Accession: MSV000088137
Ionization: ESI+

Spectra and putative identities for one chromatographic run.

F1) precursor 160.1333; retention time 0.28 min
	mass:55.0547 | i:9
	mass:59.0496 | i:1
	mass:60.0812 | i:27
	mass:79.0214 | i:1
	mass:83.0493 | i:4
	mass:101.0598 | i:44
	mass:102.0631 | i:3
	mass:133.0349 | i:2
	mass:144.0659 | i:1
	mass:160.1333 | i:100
The ion is C8H18NO2+. (p = 1.00).
Fragment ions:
- 160.1333 = C8H18NO2+ (precursor)
- 101.0598 = C5H9O2+ (C3H9N lost)
- 83.0493 = C5H7O+ (C3H11NO lost)
- 60.0812 = C3H10N+
- 55.0547 = C4H7+

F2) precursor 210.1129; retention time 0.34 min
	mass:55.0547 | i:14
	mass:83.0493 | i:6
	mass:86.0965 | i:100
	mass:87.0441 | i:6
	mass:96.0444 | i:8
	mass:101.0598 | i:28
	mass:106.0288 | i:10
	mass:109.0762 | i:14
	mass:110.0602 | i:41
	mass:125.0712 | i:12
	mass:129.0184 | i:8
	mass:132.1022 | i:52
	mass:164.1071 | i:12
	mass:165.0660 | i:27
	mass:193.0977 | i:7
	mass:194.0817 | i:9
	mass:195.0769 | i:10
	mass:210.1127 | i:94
The ion is C11H16NO3+. (p = 0.98).
Fragment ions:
- 210.1127 = C11H16NO3+ (precursor)
- 194.0817 = C10H12NO3+ (CH4 lost)
- 164.1071 = C10H14NO+ (CH2O2 lost)
- 110.0602 = C6H8NO+
- 106.0288 = C6H4NO+
- 101.0598 = C5H9O2+
- 96.0444 = C5H6NO+
- 87.0441 = C4H7O2+
- 86.0965 = C5H12N+
- 83.0493 = C5H7O+
- 55.0547 = C4H7+

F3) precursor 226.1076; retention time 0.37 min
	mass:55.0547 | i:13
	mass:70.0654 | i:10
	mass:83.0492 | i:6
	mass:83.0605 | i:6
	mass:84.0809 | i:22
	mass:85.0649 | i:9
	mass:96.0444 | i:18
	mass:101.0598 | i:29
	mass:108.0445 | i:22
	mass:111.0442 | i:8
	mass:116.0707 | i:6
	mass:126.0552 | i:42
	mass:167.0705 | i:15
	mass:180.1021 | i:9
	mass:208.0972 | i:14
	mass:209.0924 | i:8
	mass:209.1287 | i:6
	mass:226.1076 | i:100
The ion is C11H16NO4+. (p = 1.00).
Fragment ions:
- 226.1076 = C11H16NO4+ (precursor)
- 208.0972 = C11H14NO3+ (H2O lost)
- 180.1021 = C10H14NO2+ (CH2O2 lost)
- 167.0705 = C9H11O3+ (C2H5NO lost)
- 126.0552 = C6H8NO2+
- 116.0707 = C5H10NO2+
- 111.0442 = C6H7O2+
- 108.0445 = C6H6NO+
- 101.0598 = C5H9O2+
- 96.0444 = C5H6NO+
- 85.0649 = C5H9O+
- 84.0809 = C5H10N+
- 83.0492 = C5H7O+
- 70.0654 = C4H8N+
- 55.0547 = C4H7+

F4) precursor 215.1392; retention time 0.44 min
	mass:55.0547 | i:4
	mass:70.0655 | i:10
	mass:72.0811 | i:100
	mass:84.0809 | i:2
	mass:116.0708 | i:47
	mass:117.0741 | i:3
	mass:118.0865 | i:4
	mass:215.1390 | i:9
Putatively Valylproline (C10H18N2O3, [M+H]+): C(C)(C)C(N)C(=O)N1CCCC1C(=O)O.
Fragment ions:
- 215.1390 = C10H19N2O3+ (precursor)
- 118.0865 = C5H12NO2+ (C5H7NO lost)
- 116.0708 = C5H10NO2+ (*N1CCCC1C(=O)O)
- 84.0809 = C5H10N+
- 72.0811 = C4H10N+ valine immonium
- 70.0655 = C4H8N+ pyrrolinium (proline/pyrrolidine immonium)
- 55.0547 = C4H7+

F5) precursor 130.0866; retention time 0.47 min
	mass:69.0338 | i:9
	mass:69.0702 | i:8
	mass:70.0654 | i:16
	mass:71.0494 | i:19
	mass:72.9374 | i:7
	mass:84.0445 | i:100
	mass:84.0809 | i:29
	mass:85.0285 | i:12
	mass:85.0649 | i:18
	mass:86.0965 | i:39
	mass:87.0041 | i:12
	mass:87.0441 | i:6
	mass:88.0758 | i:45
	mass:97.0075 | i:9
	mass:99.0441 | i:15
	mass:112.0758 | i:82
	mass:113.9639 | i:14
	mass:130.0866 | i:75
The ion is C6H12NO2+. (p = 0.98).
Fragment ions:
- 130.0866 = C6H12NO2+ (precursor)
- 112.0758 = C6H10NO+ (H2O lost)
- 99.0441 = C5H7O2+ (CH5N lost)
- 88.0758 = C4H10NO+ (C2H2O lost)
- 87.0441 = C4H7O2+ (C2H5N lost)
- 86.0965 = C5H12N+ (CO2 lost)
- 85.0649 = C5H9O+ (CH3NO lost)
- 85.0285 = C4H5O2+ (C2H7N lost)
- 84.0809 = C5H10N+ (CH2O2 lost)
- 84.0445 = C4H6NO+ (C2H6O lost)
- 71.0494 = C4H7O+ (C2H5NO lost)
- 70.0654 = C4H8N+ (C2H4O2 lost)
- 69.0702 = C5H9+ (CH3NO2 lost)
- 69.0338 = C4H5O+ (C2H7NO lost)
